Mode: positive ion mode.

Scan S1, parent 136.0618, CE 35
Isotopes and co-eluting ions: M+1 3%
53.038:8 55.029:13[C2H3N2+] 65.038:20 67.029:48[C3H3N2+] 82.040:13[C3H4N3+] 91.054:41 92.024:74[C4H2N3+] 93.057:11 94.040:71[C4H4N3+] 95.049:21 102.893:8 107.073:12 109.010:65 109.051:25[C4H5N4+] 119.035:331[C5H3N4+] 121.088:28 136.061:999[C5H6N5+ (precursor)]
-> [M+H]+ of C5H5N5. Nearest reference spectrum Adenine, Nc1ncnc2[nH]cnc12; the fit is partial, so an isomer is as likely. (Organoheterocyclic compounds / Imidazopyrimidines). It comes off at 0.1 min.

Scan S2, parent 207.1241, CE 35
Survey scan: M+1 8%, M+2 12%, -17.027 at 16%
42.034:393[C2H4N+] 43.018:146[C2H3O+] 45.033:145[C2H5O+] 53.994:56 55.054:94[C4H7+] 59.049:62[C3H7O+] 65.925:75 66.034:189[C4H4N+] 80.949:139 83.060:999[C4H7N2+] 84.044:157[C4H6NO+] 88.088:68 91.054:83[C7H7+] 102.009:93 106.065:86[C7H8N+] 119.019:96 120.020:122 121.975:72 124.073:64 124.087:445[C6H10N3+] 142.949:80 148.087:255[C8H10N3+] 165.113:573[C8H13N4+] 166.097:103[C8H12N3O+] 171.019:81 201.044:60 207.124:80[C10H15N4O+ (precursor)]
-> The ion is C10H15N4O+. It comes off at 0.3 min.

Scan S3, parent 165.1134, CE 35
42.034:608[C2H4N+] 43.018:100 45.033:33 48.024:39 59.049:44 59.060:78[C2H7N2+] 66.034:203[C4H4N+] 67.054:42[C5H7+] 79.054:57[C6H7+] 81.070:50[C6H9+] 83.060:999[C4H7N2+] 91.054:47 101.008:123 106.065:98[C7H8N+] 107.060:60[C6H7N2+] 119.019:195 124.087:139[C6H10N3+] 142.034:81 148.087:137[C8H10N3+] 159.036:37 165.113:171[C8H13N4+ (precursor)]
-> The ion is C8H13N4+. It comes off at 0.3 min.

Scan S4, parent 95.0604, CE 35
41.038:114[C3H5+] 44.972:43 53.038:44[C4H5+] 54.034:999[C3H4N+] 55.054:319[C4H7+] 67.054:414 79.909:47 84.965:40 88.999:37 92.956:46 93.070:55 95.060:170[C5H7N2+ (precursor)]
-> The ion is C5H7N2+. It comes off at 0.4 min.

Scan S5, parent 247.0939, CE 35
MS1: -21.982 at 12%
84.044:28 136.061:999[C5H6N5+] 247.093:22[C10H11N6O2+ (precursor)]
-> The ion is C10H11N6O2+. It comes off at 0.4 min.
Candidates for C10H10N6O2 [M+H]+, with the chance of each: 9% Nc1ncnc2c1ncn2C1CCC(=O)NC1=O (in silico); 6% O=C1CCC(C(=O)Nc2ncnc3nc[nH]c23)N1 (in silico); 85% none of these

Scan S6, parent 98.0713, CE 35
42.034:125[C2H4N+] 57.045:999[C2H5N2+] 70.065:136 98.071:316[C4H8N3+ (precursor)]
-> The ion is C4H8N3+. It comes off at 0.4 min.

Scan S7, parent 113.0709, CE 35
42.034:290[C2H4N+] 43.018:999[C2H3O+] 43.029:371 43.953:215 68.049:369[C4H6N+] 96.044:272[C5H6NO+] 113.071:305[C5H9N2O+ (precursor)]
-> The ion is C5H9N2O+. It comes off at 0.4 min.

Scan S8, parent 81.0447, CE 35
40.018:999[C2H2N+] 41.038:256[C3H5+] 44.921:254 53.038:341 54.034:840[C3H4N+] 79.054:394 81.045:547[C4H5N2+ (precursor)]
-> The ion is C4H5N2+. It comes off at 0.4 min.

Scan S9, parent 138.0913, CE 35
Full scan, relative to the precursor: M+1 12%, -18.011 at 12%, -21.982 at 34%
41.039:40[C3H5+] 42.034:51[C2H4N+] 43.018:94[C2H3O+] 67.054:74[C5H7+] 69.045:27 70.961:24 76.092:24 79.054:42[C6H7+] 91.054:32[C7H7+] 93.070:79[C7H9+] 94.065:57[C6H8N+] 95.049:41[C6H7O+] 95.073:126 96.080:39[C6H10N+] 97.064:38[C6H9O+] 97.076:35 108.081:51[C7H10N+] 110.071:53 110.096:55[C7H12N+] 120.081:50[C8H10N+] 121.088:69[C8H11N+•] 138.091:999[C8H12NO+ (precursor)]
-> The ion is C8H12NO+. It comes off at 0.5 min.

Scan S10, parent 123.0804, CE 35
41.038:110[C3H5+] 42.034:65 43.018:348[C2H3O+] 53.038:80[C4H5+] 54.042:46 55.017:56[C3H3O+] 55.054:156[C4H7+] 67.054:224[C5H7+] 68.983:36 71.982:40 77.038:61[C6H5+] 79.054:206[C6H7+] 79.976:36 80.049:201 80.057:172 81.070:358[C6H9+] 95.049:56[C6H7O+] 95.085:113[C7H11+] 96.044:45 96.063:41 107.068:40 108.057:60[C7H8O+•] 108.076:46 123.080:999[C8H11O+ (precursor)]
-> The ion is C8H11O+. Possibly formed in the source. It comes off at 0.5 min.

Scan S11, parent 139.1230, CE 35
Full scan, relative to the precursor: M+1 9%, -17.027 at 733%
41.038:56[C3H5+] 42.034:59[C2H4N+] 43.018:182 55.054:27[C4H7+] 57.045:44[C2H5N2+] 57.070:149[C4H9+] 69.044:34[C3H5N2+] 79.054:27[C6H7+] 80.934:19 82.052:50 83.060:470[C4H7N2+] 93.044:59 93.070:24[C7H9+] 95.049:25 96.068:30 97.065:72 109.076:48[C6H9N2+] 114.094:19 121.039:92 121.101:33 123.091:230[C7H11N2+] 124.099:211 139.123:999[C8H15N2+ (precursor)]
-> The ion is C8H15N2+. It comes off at 0.5 min.
Candidates, with the chance of each: 5% 5-tert-butyl-2-methyl-1H-imidazole, Cc1ncc(C(C)(C)C)[nH]1 as [M+H]+; 4% C4mim, CCCCn1cc[n+](C)c1 as [M]+; 3% 2-tert-butyl-1,4-dihydropyrazine, CC(C)(C)C1=CNC=CN1 as [M+H]+; 88% none of these

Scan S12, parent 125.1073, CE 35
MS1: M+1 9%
41.038:43[C3H5+] 42.034:94[C2H4N+] 43.018:19 43.037:9 57.070:176[C4H9+] 69.045:386[C3H5N2+] 82.052:15 83.060:19[C4H7N2+] 84.044:55 95.060:65[C5H7N2+] 109.076:193[C6H9N2+] 110.084:217 125.107:999[C7H13N2+ (precursor)]
-> The ion is C7H13N2+. Likely class: Azoles. It comes off at 0.6 min.

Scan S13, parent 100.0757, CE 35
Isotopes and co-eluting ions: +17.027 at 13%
41.038:29[C3H5+] 42.034:203[C2H4N+] 43.018:531[C2H3O+] 44.013:96[CH2NO+] 44.049:28[C2H6N+] 55.054:132[C4H7+] 55.984:22 56.049:20 58.029:172[C2H4NO+] 58.065:412[C3H8N+] 59.060:111 68.995:30 72.044:41[C3H6NO+] 82.065:130[C5H8N+] 83.085:32 100.075:999[C5H10NO+ (precursor)]
-> The ion is C5H10NO+. Likely class: Organooxygen compounds. It comes off at 0.6 min.

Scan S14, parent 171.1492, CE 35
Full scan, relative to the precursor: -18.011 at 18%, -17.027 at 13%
41.039:57[C3H5+] 43.018:107[C2H3O+] 46.065:853[C2H8N+] 51.081:45 55.054:463[C4H7+] 57.070:129[C4H9+] 66.927:51 71.049:76[C4H7O+] 72.044:999[C3H6NO+] 83.085:228[C6H11+] 84.044:48[C4H6NO+] 89.071:458[C3H9N2O+] 89.909:45 95.049:49 95.919:48 96.948:40 103.955:43 106.904:39 114.008:42 130.159:70 149.006:56 171.149:152[C9H19N2O+ (precursor)]
-> [M+H]+ of C9H18N2O: 3-Cyclohexyl-1,1-dimethylurea, CN(C)C(=O)NC1CCCCC1, or an isomer much like it. Likely class: Organic carbonic acids and derivatives. It comes off at 0.7 min.
Candidates for C9H18N2O [M+H]+, with the chance of each: 50% 3-Cyclohexyl-1,1-dimethylurea, CN(C)C(=O)NC1CCCCC1; 50% none of these

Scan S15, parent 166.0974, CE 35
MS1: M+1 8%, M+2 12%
42.034:116[C2H4N+] 83.060:162[C4H7N2+] 83.930:67 101.940:29 107.060:29 124.087:999[C6H10N3+] 125.071:63[C6H9N2O+] 125.107:61 142.967:65 166.097:53[C8H12N3O+ (precursor)]
-> Likely formula C8H11N3O ([M+H]+, ion C8H12N3O+). Likely class: Organonitrogen compounds. It comes off at 0.7 min.

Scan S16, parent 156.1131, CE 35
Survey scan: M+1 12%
41.038:38 42.034:23 43.018:25 44.049:98[C2H6N+] 55.054:36 58.065:162[C3H8N+] 69.070:131[C5H9+] 71.073:21 86.096:999[C5H12N+] 95.085:22 100.050:76[C3H6N3O+] 128.118:52[C6H14N3+] 156.113:174[C7H14N3O+ (precursor)]
-> Likely formula C7H13N3O ([M+H]+, ion C7H14N3O+). It comes off at 0.7 min.

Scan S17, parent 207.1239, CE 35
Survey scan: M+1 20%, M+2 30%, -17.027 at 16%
42.034:486[C2H4N+] 43.018:157[C2H3O+] 45.033:108[C2H5O+] 57.070:56[C4H9+] 66.034:210[C4H4N+] 69.974:64 73.065:59[C4H9O+] 83.060:999[C4H7N2+] 84.044:112[C4H6NO+] 89.059:100 95.049:93[C6H7O+] 121.975:71 124.087:312[C6H10N3+] 148.087:190[C8H10N3+] 148.112:93 154.103:58 165.113:502[C8H13N4+] 165.965:72 166.097:122[C8H12N3O+] 175.140:62
-> The ion is C10H15N4O+. It comes off at 0.8 min.

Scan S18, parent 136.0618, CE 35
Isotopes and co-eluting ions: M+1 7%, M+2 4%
40.924:9 48.005:9 55.029:15[C2H3N2+] 67.029:51[C3H3N2+] 71.979:11 82.040:16[C3H4N3+] 84.944:9 88.912:11 91.054:80 92.024:77[C4H2N3+] 94.040:103[C4H4N3+] 109.011:16 109.051:23[C4H5N4+] 119.035:310[C5H3N4+] 121.006:11 121.088:36 136.061:999[C5H6N5+ (precursor)]
-> C5H5N5, [M+H]+: Adenine or an isomer (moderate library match). Nc1ncnc2[nH]cnc12. Belongs to Organoheterocyclic compounds > Imidazopyrimidines. It comes off at 0.8 min.

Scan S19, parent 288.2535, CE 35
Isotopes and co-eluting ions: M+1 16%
57.070:82[C4H9+] 70.065:166[C4H8N+] 71.085:30[C5H11+] 85.101:21[C6H13+] 88.075:706[C4H10NO+] 95.085:39[C7H11+] 106.086:999[C4H12NO2+] 136.061:26 227.200:106[C14H27O2+] 288.253:55[C16H34NO3+ (precursor)]
-> [M+H]+ of Lauryl diethanolamide (C16H33NO3); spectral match. CCCCCCCCCCCC(=O)N(CCO)CCO Chain, branch and double-bond positions are not determined. Belongs to Lipids and lipid-like molecules > Fatty Acyls. It comes off at 0.8 min.

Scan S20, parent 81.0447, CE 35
40.018:802[C2H2N+] 41.038:341[C3H5+] 51.071:167 53.038:288 54.034:999[C3H4N+] 56.889:153 79.054:301 81.045:334[C4H5N2+ (precursor)]
-> The ion is C4H5N2+. It comes off at 0.9 min.

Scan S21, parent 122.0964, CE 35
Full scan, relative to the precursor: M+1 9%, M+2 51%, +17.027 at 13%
41.038:20[C3H5+] 42.034:17[C2H4N+] 53.038:43[C4H5+] 55.054:7[C4H7+] 65.038:11[C5H5+] 66.046:6 79.054:149[C6H7+] 80.049:5 81.045:6 81.070:42[C6H9+] 94.065:6 95.049:23 106.065:30[C7H8N+] 107.073:47[C7H9N+•] 120.081:7 122.096:999[C8H12N+ (precursor)]
-> Likely formula C8H11N ([M+H]+, ion C8H12N+). Likely class: Pyridines and derivatives. It comes off at 0.9 min.
Candidates for C8H11N [M+H]+, with the chance of each: 47% 2,4,6-Trimethylpyridine, Cc1cc(C)nc(C)c1; 15% 2,3,6-trimethylpyridine, Cc1ccc(C)c(C)n1; 38% none of these

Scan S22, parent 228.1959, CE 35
43.018:245[C2H3O+] 55.054:438[C4H7+] 57.070:222[C4H9+] 60.044:621[C2H6NO+] 67.054:532[C5H7+] 69.070:259[C5H9+] 81.070:579[C6H9+] 83.076:81 83.085:239[C6H11+] 85.064:103[C5H9O+] 85.945:169 91.054:86[C7H7+] 93.070:143[C7H9+] 95.085:999[C7H11+] 97.064:94[C6H9O+] 97.101:192[C7H13+] 107.085:84[C8H11+] 109.101:354[C8H13+] 112.896:83 127.956:453 128.964:83 133.101:79[C10H13+] 145.966:837 163.977:354 175.148:124[C13H19+] 187.977:391 205.003:219 205.987:387
-> The ion is C13H26NO2+. It comes off at 0.9 min.

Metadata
Species: Homo sapiens
Instrument: Thermo Orbitrap Fusion Lumos Tribrid
Treatment: rapamycin (mTOR inhibitor)
Material: CAR-T cells
Health: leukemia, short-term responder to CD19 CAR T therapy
Method: HILIC positive mode
Sample: outcome: Short term responders
Title: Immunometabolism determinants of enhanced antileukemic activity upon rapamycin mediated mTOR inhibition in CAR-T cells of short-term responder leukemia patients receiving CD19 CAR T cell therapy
